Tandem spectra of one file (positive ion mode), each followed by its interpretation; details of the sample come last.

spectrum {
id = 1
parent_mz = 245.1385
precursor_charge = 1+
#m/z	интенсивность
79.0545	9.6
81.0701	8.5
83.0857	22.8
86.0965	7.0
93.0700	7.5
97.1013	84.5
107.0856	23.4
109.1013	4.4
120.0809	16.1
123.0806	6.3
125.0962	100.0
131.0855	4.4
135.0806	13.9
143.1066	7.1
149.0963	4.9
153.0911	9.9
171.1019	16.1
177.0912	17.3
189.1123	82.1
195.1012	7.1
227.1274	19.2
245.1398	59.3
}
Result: C12H21O5+ fits the precursor and fragments; [M+H]+ of C12H20O5. Structure not assigned. It comes off at 316 s.
Fragment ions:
- m/z 79.0545 C6H7+
- m/z 81.0701 C6H9+
- m/z 83.0857 C6H11+
- m/z 93.0700 C7H9+
- m/z 97.1013 C7H13+
- m/z 107.0856 C8H11+
- m/z 109.1013 C8H13+
- m/z 123.0806 C8H11O+
- m/z 125.0962 C8H13O+
- m/z 131.0855 C10H11+
- m/z 135.0806 C9H11O+
- m/z 143.1066 C8H15O2+
- m/z 149.0963 C10H13O+ (C2H8O4 lost)
- m/z 153.0911 C9H13O2+ (C3H8O3 lost)
- m/z 171.1019 C9H15O3+ (C3H6O2 lost)
- m/z 177.0912 C11H13O2+ (CH8O3 lost)
- m/z 189.1123 C9H17O4+ (C3H4O lost)
- m/z 195.1012 C11H15O3+ (CH6O2 lost)
- m/z 227.1274 C12H19O4+ (H2O lost)
- m/z 245.1398 precursor

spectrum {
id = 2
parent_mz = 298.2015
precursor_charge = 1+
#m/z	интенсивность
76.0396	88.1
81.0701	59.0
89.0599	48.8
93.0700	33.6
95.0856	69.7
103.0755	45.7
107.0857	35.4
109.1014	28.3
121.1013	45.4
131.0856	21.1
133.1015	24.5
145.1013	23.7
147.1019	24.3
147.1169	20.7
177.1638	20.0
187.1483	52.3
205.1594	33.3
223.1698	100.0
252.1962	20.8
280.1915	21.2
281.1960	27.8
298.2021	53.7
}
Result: Ion formula C16H28NO4+; adduct and structure open. Likely class: Carboxylic acids and derivatives. Estimated probability 1.00. It comes off at 281 s.
Fragment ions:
- m/z 76.0396 C2H6NO2+
- m/z 81.0701 C6H9+
- m/z 93.0700 C7H9+
- m/z 95.0856 C7H11+
- m/z 103.0755 C5H11O2+
- m/z 107.0857 C8H11+
- m/z 109.1014 C8H13+
- m/z 121.1013 C9H13+
- m/z 131.0856 C10H11+
- m/z 133.1015 C10H13+
- m/z 145.1013 C11H13+
- m/z 147.1019 C7H15O3+
- m/z 147.1169 C11H15+
- m/z 177.1638 C13H21+
- m/z 187.1483 C14H19+
- m/z 205.1594 C14H21O+ (C2H7NO3 lost)
- m/z 223.1698 C14H23O2+ (C2H5NO2 lost)
- m/z 252.1962 C15H26NO2+ (CH2O2 lost)
- m/z 280.1915 C16H26NO3+ (H2O lost)
- m/z 298.2021 precursor

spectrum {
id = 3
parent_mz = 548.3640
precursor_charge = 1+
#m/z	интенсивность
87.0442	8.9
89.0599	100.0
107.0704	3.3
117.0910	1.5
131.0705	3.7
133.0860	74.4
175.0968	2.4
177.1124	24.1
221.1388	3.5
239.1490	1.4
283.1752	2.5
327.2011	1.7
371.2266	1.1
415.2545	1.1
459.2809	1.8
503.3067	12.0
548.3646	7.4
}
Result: C24H54NO12+; most likely C24H50O12 as [M+NH4]+. No structure assigned. Estimated probability 0.95. It comes off at 278 s.
Chance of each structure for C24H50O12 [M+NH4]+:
- CCOCCOCCOCCOCCOCCOCCOCCOCCOCCOCCOCCO (in silico) (13%)
- other (87%)
Fragment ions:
- m/z 87.0442 C4H7O2+
- m/z 89.0599 C4H9O2+
- m/z 133.0860 C6H13O3+
- m/z 177.1124 C8H17O4+
- m/z 503.3067 C22H47O12+ (C2H7N lost)
- m/z 548.3646 precursor

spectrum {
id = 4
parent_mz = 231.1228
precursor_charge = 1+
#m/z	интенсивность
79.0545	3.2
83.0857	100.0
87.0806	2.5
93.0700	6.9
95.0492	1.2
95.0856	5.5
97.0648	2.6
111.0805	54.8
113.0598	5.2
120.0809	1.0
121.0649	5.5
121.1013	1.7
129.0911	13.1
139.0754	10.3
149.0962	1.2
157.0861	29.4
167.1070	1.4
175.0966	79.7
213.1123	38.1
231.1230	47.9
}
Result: Ion formula C11H19O5+; adduct and structure open. Estimated probability 0.99. It comes off at 279 s.
Chance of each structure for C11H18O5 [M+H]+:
- 8-(oxiran-2-ylmethoxy)-8-oxooctanoic acid, O=C(O)CCCCCCC(=O)OCC1CO1 (24%)
- O=C1CCCCCCC(=O)OC(CO)CO1 (in silico) (3%)
- other (73%)
Fragment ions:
- m/z 83.0857 C6H11+
- m/z 93.0700 C7H9+
- m/z 95.0856 C7H11+
- m/z 111.0805 C7H11O+
- m/z 113.0598 C6H9O2+
- m/z 121.0649 C8H9O+
- m/z 129.0911 C7H13O2+
- m/z 139.0754 C8H11O2+ (C3H8O3 lost)
- m/z 157.0861 C8H13O3+ (C3H6O2 lost)
- m/z 175.0966 C8H15O4+ (C3H4O lost)
- m/z 213.1123 C11H17O4+ (H2O lost)
- m/z 231.1230 precursor

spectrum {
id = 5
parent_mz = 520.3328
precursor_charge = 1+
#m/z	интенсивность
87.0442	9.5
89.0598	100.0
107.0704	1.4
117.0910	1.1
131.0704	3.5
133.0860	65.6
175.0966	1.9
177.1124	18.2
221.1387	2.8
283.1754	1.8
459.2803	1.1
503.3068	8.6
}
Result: Putatively undecaethylene glycol (C22H46O12, [M+NH4]+): C(O)COCCOCCOCCOCCOCCOCCOCCOCCOCCOCCO Stereochemistry is not determined. It comes off at 282 s.
Fragment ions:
- m/z 87.0442 C4H7O2+
- m/z 89.0598 C4H9O2+ (piece *CCOCCO)
- m/z 131.0704 C6H11O3+
- m/z 133.0860 C6H13O3+ (piece *CCOCCOCCO)
- m/z 175.0966 C8H15O4+
- m/z 177.1124 C8H17O4+ (piece *CCOCCOCCOCCO)
- m/z 221.1387 C10H21O5+ (piece *CCOCCOCCOCCOCCO)
- m/z 503.3068 C22H47O12+ (NH3 lost)

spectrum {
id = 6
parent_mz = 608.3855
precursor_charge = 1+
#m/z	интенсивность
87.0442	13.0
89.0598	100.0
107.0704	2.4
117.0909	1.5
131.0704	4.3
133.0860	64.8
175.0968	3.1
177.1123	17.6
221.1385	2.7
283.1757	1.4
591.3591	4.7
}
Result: Tentative: HO-PEG13-OH (C26H54O14, [M+NH4]+), OCCOCCOCCOCCOCCOCCOCCOCCOCCOCCOCCOCCOCCO, or a close isomer. It comes off at 302 s.
Fragment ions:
- m/z 87.0442 C4H7O2+
- m/z 89.0598 C4H9O2+
- m/z 117.0909 C6H13O2+
- m/z 133.0860 C6H13O3+
- m/z 177.1123 C8H17O4+
- m/z 221.1385 C10H21O5+

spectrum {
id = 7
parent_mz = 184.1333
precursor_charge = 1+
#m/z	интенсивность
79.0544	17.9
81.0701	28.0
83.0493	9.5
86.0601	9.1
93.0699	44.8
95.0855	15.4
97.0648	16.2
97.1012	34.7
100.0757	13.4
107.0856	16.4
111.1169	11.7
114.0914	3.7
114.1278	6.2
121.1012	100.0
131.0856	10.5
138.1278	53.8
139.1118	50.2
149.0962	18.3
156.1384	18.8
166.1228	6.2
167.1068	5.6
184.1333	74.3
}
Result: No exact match. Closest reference: Sebacic acid, O=C(O)CCCCCCCCC(=O)O ([M+H-H2O]+ 185.1172), shifted by -0.9840 (+HN -O). That gives C10H18NO2+. The formula is firmer than the structure. It comes off at 328 s.
Fragment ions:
- m/z 79.0544 C6H7+
- m/z 81.0701 C6H9+
- m/z 83.0493 C5H7O+
- m/z 93.0699 C7H9+ (C3H9NO2 lost)
- m/z 95.0855 C7H11+ (C3H7NO2 lost)
- m/z 97.0648 C6H9O+ (C4H9NO lost)
- m/z 97.1012 C7H13+ (C3H5NO2 lost)
- m/z 107.0856 C8H11+ (C2H7NO2 lost)
- m/z 111.1169 C8H15+ (C2H3NO2 lost)
- m/z 121.1012 C9H13+ (CH5NO2 lost)
- m/z 131.0856 C10H11+ (2 H2O + NH3 lost)
- m/z 138.1278 C9H16N+ (CH2O2 lost)
- m/z 139.1118 C9H15O+ (CH3NO lost)
- m/z 149.0962 C10H13O+ (H2O + NH3 lost)
- m/z 156.1384 C9H18NO+ (CO lost)
- m/z 166.1228 C10H16NO+ (H2O lost)
- m/z 167.1068 C10H15O2+ (NH3 lost)
- m/z 184.1333 precursor

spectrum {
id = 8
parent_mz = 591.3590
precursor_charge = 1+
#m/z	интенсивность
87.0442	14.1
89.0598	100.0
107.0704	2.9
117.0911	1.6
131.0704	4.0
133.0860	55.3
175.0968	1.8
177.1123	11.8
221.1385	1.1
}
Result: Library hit: HO-PEG13-OH; C26H54O14; [M+H]+; OCCOCCOCCOCCOCCOCCOCCOCCOCCOCCOCCOCCOCCO. It comes off at 297 s.
Fragment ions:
- m/z 87.0442 C4H7O2+
- m/z 89.0598 C4H9O2+ (piece *CCOCCO)
- m/z 117.0911 C6H13O2+
- m/z 131.0704 C6H11O3+
- m/z 133.0860 C6H13O3+ (piece *CCOCCOCCO)
- m/z 175.0968 C8H15O4+
- m/z 177.1123 C8H17O4+ (piece *CCOCCOCCOCCO)
- m/z 221.1385 C10H21O5+ (piece *CCOCCOCCOCCOCCO)

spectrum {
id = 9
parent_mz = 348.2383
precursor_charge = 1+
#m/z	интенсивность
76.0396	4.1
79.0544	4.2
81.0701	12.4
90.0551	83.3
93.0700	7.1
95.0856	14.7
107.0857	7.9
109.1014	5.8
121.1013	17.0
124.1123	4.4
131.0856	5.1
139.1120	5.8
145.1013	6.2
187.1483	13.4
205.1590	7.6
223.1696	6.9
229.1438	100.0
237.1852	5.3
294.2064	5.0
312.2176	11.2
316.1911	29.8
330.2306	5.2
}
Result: C17H34NO6+; most likely C17H33NO6 as [M+H]+. No structure assigned. Estimated probability 0.76. It comes off at 323 s.
Fragment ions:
- m/z 76.0396 C2H6NO2+
- m/z 79.0544 C6H7+
- m/z 81.0701 C6H9+
- m/z 90.0551 C3H8NO2+
- m/z 93.0700 C7H9+
- m/z 95.0856 C7H11+
- m/z 107.0857 C8H11+
- m/z 109.1014 C8H13+
- m/z 121.1013 C9H13+
- m/z 124.1123 C8H14N+
- m/z 131.0856 C10H11+
- m/z 139.1120 C9H15O+
- m/z 145.1013 C11H13+
- m/z 187.1483 C14H19+
- m/z 205.1590 C14H21O+
- m/z 223.1696 C14H23O2+
- m/z 229.1438 C12H21O4+
- m/z 237.1852 C15H25O2+
- m/z 294.2064 C17H28NO3+ (3 H2O lost)
- m/z 312.2176 C17H30NO4+ (2 H2O lost)

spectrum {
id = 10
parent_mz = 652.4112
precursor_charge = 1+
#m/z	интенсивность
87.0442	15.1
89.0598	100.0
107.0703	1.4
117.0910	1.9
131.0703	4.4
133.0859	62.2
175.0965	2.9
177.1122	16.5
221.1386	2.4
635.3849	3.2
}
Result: C28H58O15, [M+NH4]+: HO-PEG14-OH or an isomer (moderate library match). OCCOCCOCCOCCOCCOCCOCCOCCOCCOCCOCCOCCOCCOCCO. It comes off at 305 s.
Fragment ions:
- m/z 87.0442 C4H7O2+
- m/z 89.0598 C4H9O2+
- m/z 117.0910 C6H13O2+
- m/z 131.0703 C6H11O3+
- m/z 133.0859 C6H13O3+
- m/z 175.0965 C8H15O4+
- m/z 177.1122 C8H17O4+
- m/z 221.1386 C10H21O5+
- m/z 635.3849 C28H59O15+ (NH3 lost)

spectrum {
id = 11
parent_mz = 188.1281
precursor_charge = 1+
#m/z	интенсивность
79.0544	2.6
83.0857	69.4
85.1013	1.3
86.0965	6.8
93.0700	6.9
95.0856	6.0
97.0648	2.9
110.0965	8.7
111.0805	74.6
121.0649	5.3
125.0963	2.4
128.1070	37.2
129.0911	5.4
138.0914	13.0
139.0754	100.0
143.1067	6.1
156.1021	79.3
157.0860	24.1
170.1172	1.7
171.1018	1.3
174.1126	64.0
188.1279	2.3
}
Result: C9H18NO3+; most likely C9H17NO3 as [M+H]+. No structure assigned. Likely class: Fatty Acyls. Estimated probability 0.93. It comes off at 308 s.
Chance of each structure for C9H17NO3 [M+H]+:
- methyl 8-amino-8-oxooctanoate, COC(=O)CCCCCCC(N)=O (19%)
- 9-amino-9-oxononanoic acid, NC(=O)CCCCCCCC(=O)O (4%)
- other (77%)
Fragment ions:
- m/z 83.0857 C6H11+
- m/z 86.0965 C5H12N+
- m/z 93.0700 C7H9+ (C2H9NO3 lost)
- m/z 95.0856 C7H11+ (C2H7NO3 lost)
- m/z 110.0965 C7H12N+ (C2H6O3 lost)
- m/z 111.0805 C7H11O+ (C2H7NO2 lost)
- m/z 121.0649 C8H9O+ (CH9NO2 lost)
- m/z 128.1070 C7H14NO+ (C2H4O2 lost)
- m/z 129.0911 C7H13O2+ (C2H5NO lost)
- m/z 138.0914 C8H12NO+ (CH6O2 lost)
- m/z 139.0754 C8H11O2+ (CH7NO lost)
- m/z 143.1067 C8H15O2+ (CH3NO lost)
- m/z 156.1021 C8H14NO2+ (CH4O lost)
- m/z 157.0860 C8H13O3+ (CH5N lost)
- m/z 174.1126 C8H16NO3+ (CH2 lost)
- m/z 188.1279 precursor

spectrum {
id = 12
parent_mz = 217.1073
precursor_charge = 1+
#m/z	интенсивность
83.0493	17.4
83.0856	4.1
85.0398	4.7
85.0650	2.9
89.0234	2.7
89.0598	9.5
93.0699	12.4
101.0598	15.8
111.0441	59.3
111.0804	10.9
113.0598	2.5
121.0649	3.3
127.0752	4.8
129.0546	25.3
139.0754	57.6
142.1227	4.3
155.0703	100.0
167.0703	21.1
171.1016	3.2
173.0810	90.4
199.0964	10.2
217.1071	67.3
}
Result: Ion formula C10H17O5+; adduct and structure open. Estimated probability 0.98. It comes off at 316 s.
Fragment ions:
- m/z 83.0493 C5H7O+
- m/z 83.0856 C6H11+
- m/z 89.0598 C4H9O2+
- m/z 93.0699 C7H9+
- m/z 101.0598 C5H9O2+
- m/z 111.0441 C6H7O2+
- m/z 111.0804 C7H11O+
- m/z 127.0752 C7H11O2+ (C3H6O3 lost)
- m/z 129.0546 C6H9O3+ (C4H8O2 lost)
- m/z 139.0754 C8H11O2+ (C2H6O3 lost)
- m/z 155.0703 C8H11O3+ (C2H6O2 lost)
- m/z 167.0703 C9H11O3+ (CH6O2 lost)
- m/z 173.0810 C8H13O4+ (C2H4O lost)
- m/z 199.0964 C10H15O4+ (H2O lost)
- m/z 217.1071 precursor

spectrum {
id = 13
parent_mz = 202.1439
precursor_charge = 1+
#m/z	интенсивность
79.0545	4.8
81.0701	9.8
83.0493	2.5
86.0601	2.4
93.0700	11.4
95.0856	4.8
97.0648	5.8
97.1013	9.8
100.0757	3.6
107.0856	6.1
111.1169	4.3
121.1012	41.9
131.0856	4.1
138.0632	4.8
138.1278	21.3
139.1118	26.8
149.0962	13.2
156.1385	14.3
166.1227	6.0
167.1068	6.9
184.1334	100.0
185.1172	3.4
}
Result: C10H20NO3+; most likely C10H19NO3 as [M+H]+. No structure assigned. Likely class: Fatty Acyls. Estimated probability 1.00. It comes off at 329 s.
Chance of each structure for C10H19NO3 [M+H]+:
- 10-amino-10-oxodecanoic acid, NC(=O)CCCCCCCCC(=O)O (37%)
- 8-amino-3,6-dimethyl-8-oxooctanoic acid, CC(CCC(C)CC(=O)O)CC(N)=O (8%)
- other (55%)
Fragment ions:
- m/z 79.0545 C6H7+
- m/z 81.0701 C6H9+
- m/z 93.0700 C7H9+
- m/z 95.0856 C7H11+
- m/z 97.0648 C6H9O+
- m/z 97.1013 C7H13+
- m/z 107.0856 C8H11+ (C2H9NO3 lost)
- m/z 111.1169 C8H15+ (C2H5NO3 lost)
- m/z 121.1012 C9H13+ (CH7NO3 lost)
- m/z 131.0856 C10H11+ (H9NO3 lost)
- m/z 138.1278 C9H16N+ (CH2O2 + H2O lost)
- m/z 139.1118 C9H15O+ (CH5NO2 lost)
- m/z 149.0962 C10H13O+ (2 H2O + NH3 lost)
- m/z 156.1385 C9H18NO+ (CH2O2 lost)
- m/z 166.1227 C10H16NO+ (2 H2O lost)
- m/z 167.1068 C10H15O2+ (H2O + NH3 lost)
- m/z 184.1334 C10H18NO2+ (H2O lost)

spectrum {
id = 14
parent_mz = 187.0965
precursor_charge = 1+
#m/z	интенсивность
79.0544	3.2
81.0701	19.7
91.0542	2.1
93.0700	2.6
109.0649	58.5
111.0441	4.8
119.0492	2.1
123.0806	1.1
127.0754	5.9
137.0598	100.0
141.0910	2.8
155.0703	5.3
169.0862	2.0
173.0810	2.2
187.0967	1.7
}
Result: Ion formula C9H15O4+; adduct and structure open. Estimated probability 1.00. It comes off at 318 s.
Fragment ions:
- m/z 81.0701 C6H9+
- m/z 109.0649 C7H9O+ (C2H6O3 lost)
- m/z 111.0441 C6H7O2+ (C3H8O2 lost)
- m/z 127.0754 C7H11O2+ (C2H4O2 lost)
- m/z 137.0598 C8H9O2+ (CH6O2 lost)
- m/z 155.0703 C8H11O3+ (CH4O lost)
- m/z 187.0967 precursor

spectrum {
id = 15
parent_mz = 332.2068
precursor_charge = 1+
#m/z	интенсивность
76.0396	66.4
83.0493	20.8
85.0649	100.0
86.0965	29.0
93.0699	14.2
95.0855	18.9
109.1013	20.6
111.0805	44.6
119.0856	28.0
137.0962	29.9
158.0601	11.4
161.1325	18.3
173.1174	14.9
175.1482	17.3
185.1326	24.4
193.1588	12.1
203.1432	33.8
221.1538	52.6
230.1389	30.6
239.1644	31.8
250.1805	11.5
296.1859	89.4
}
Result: Ion formula C16H30NO6+; adduct and structure open. Estimated probability 0.94. It comes off at 307 s.
Fragment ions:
- m/z 76.0396 C2H6NO2+
- m/z 83.0493 C5H7O+
- m/z 85.0649 C5H9O+
- m/z 86.0965 C5H12N+
- m/z 93.0699 C7H9+
- m/z 95.0855 C7H11+
- m/z 109.1013 C8H13+
- m/z 111.0805 C7H11O+
- m/z 119.0856 C9H11+
- m/z 137.0962 C9H13O+
- m/z 158.0601 C10H8NO+
- m/z 161.1325 C12H17+
- m/z 173.1174 C9H17O3+
- m/z 175.1482 C13H19+
- m/z 185.1326 C14H17+
- m/z 193.1588 C13H21O+
- m/z 203.1432 C14H19O+
- m/z 221.1538 C14H21O2+
- m/z 230.1389 C11H20NO4+
- m/z 239.1644 C14H23O3+ (C2H7NO3 lost)
- m/z 250.1805 C15H24NO2+ (CH6O4 lost)
- m/z 296.1859 C16H26NO4+ (2 H2O lost)

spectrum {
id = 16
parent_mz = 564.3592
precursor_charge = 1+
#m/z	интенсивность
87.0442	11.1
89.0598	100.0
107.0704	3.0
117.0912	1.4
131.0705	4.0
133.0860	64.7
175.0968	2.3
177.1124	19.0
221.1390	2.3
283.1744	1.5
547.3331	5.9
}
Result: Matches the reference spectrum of dodecaethylene glycol. Formula C24H50O13, ion [M+NH4]+, structure OCCOCCOCCOCCOCCOCCOCCOCCOCCOCCOCCOCCO. It comes off at 294 s.
Fragment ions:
- m/z 87.0442 C4H7O2+
- m/z 89.0598 C4H9O2+ (piece *CCOCCO)
- m/z 117.0912 C6H13O2+
- m/z 131.0705 C6H11O3+
- m/z 133.0860 C6H13O3+ (piece *CCOCCOCCO)
- m/z 175.0968 C8H15O4+
- m/z 177.1124 C8H17O4+ (piece *CCOCCOCCOCCO)
- m/z 221.1390 C10H21O5+ (piece *CCOCCOCCOCCOCCO)
- m/z 547.3331 C24H51O13+ (NH3 lost)

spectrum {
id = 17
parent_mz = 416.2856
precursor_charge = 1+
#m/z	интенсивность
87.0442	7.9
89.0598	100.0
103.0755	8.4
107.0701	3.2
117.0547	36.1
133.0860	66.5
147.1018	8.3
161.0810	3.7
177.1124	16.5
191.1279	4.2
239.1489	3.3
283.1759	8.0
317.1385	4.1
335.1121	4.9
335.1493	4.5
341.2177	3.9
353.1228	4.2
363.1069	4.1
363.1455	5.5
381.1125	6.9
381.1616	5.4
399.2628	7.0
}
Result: C18H42NO9+; most likely C18H38O9 as [M+NH4]+. No structure assigned. Estimated probability 0.97. It comes off at 292 s.
Fragment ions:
- m/z 87.0442 C4H7O2+
- m/z 89.0598 C4H9O2+
- m/z 103.0755 C5H11O2+
- m/z 117.0547 C5H9O3+
- m/z 133.0860 C6H13O3+
- m/z 147.1018 C7H15O3+
- m/z 177.1124 C8H17O4+
- m/z 191.1279 C9H19O4+
- m/z 283.1759 C12H27O7+

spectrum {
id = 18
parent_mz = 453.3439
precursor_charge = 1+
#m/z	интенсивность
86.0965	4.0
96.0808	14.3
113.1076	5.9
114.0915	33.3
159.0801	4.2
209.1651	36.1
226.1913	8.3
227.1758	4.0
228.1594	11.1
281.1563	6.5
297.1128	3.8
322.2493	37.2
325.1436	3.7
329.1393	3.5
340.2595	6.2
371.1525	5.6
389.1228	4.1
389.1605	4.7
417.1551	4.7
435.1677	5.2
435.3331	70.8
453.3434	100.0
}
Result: Ion formula C24H45N4O4+; adduct and structure open. Estimated probability 0.99. It comes off at 295 s.
Fragment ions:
- m/z 86.0965 C5H12N+
- m/z 96.0808 C6H10N+
- m/z 113.1076 C6H13N2+
- m/z 114.0915 C6H12NO+
- m/z 159.0801 C11H11O+
- m/z 209.1651 C12H21N2O+
- m/z 226.1913 C12H24N3O+
- m/z 227.1758 C12H23N2O2+
- m/z 228.1594 C12H22NO3+
- m/z 322.2493 C18H32N3O2+
- m/z 340.2595 C18H34N3O3+
- m/z 435.3331 C24H43N4O3+ (H2O lost)
- m/z 453.3434 precursor

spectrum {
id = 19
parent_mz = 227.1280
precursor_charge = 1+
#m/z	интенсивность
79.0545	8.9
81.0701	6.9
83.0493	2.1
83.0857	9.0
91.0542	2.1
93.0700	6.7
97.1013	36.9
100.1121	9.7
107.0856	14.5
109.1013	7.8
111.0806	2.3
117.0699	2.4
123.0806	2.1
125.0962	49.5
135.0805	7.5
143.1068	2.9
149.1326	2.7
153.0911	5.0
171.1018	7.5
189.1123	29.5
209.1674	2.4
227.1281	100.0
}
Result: Ion formula C12H19O4+; adduct and structure open. Estimated probability 1.00. It comes off at 327 s.
Fragment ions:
- m/z 79.0545 C6H7+
- m/z 81.0701 C6H9+
- m/z 83.0493 C5H7O+
- m/z 83.0857 C6H11+
- m/z 91.0542 C7H7+
- m/z 93.0700 C7H9+
- m/z 97.1013 C7H13+
- m/z 107.0856 C8H11+
- m/z 109.1013 C8H13+
- m/z 111.0806 C7H11O+
- m/z 117.0699 C9H9+
- m/z 123.0806 C8H11O+
- m/z 125.0962 C8H13O+
- m/z 135.0805 C9H11O+ (C3H8O3 lost)
- m/z 143.1068 C8H15O2+ (C4H4O2 lost)
- m/z 149.1326 C11H17+ (CH2O4 lost)
- m/z 153.0911 C9H13O2+ (C3H6O2 lost)
- m/z 171.1018 C9H15O3+ (C3H4O lost)
- m/z 189.1123 C9H17O4+ (C3H2 lost)
- m/z 227.1281 precursor

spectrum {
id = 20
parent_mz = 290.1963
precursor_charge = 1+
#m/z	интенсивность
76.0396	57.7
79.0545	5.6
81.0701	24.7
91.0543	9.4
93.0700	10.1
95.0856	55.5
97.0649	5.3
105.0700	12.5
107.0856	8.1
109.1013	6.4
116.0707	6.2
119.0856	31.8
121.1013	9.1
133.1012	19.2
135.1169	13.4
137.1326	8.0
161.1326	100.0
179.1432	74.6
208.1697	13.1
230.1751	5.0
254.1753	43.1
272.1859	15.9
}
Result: C14H28NO5+; most likely C14H27NO5 as [M+H]+. No structure assigned. Likely class: Carboxylic acids and derivatives. Estimated probability 0.98. It comes off at 309 s.
Fragment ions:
- m/z 76.0396 C2H6NO2+
- m/z 79.0545 C6H7+
- m/z 81.0701 C6H9+
- m/z 91.0543 C7H7+
- m/z 93.0700 C7H9+
- m/z 95.0856 C7H11+
- m/z 97.0649 C6H9O+
- m/z 105.0700 C8H9+
- m/z 107.0856 C8H11+
- m/z 109.1013 C8H13+
- m/z 116.0707 C5H10NO2+
- m/z 119.0856 C9H11+
- m/z 121.1013 C9H13+
- m/z 133.1012 C10H13+
- m/z 135.1169 C10H15+
- m/z 137.1326 C10H17+
- m/z 161.1326 C12H17+
- m/z 179.1432 C12H19O+
- m/z 208.1697 C13H22NO+ (CH6O4 lost)
- m/z 230.1751 C12H24NO3+ (C2H4O2 lost)
- m/z 254.1753 C14H24NO3+ (2 H2O lost)
- m/z 272.1859 C14H26NO4+ (H2O lost)

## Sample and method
Source given for the study: environmental samples
Acquired on: Q Exactive
Material: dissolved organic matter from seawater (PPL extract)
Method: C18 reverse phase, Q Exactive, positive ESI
Extract: solid phase extraction (PPL), methanol
Dataset: Lab ETNP 2017 and 2018
Tags: DOM, marine metabolomes
Repository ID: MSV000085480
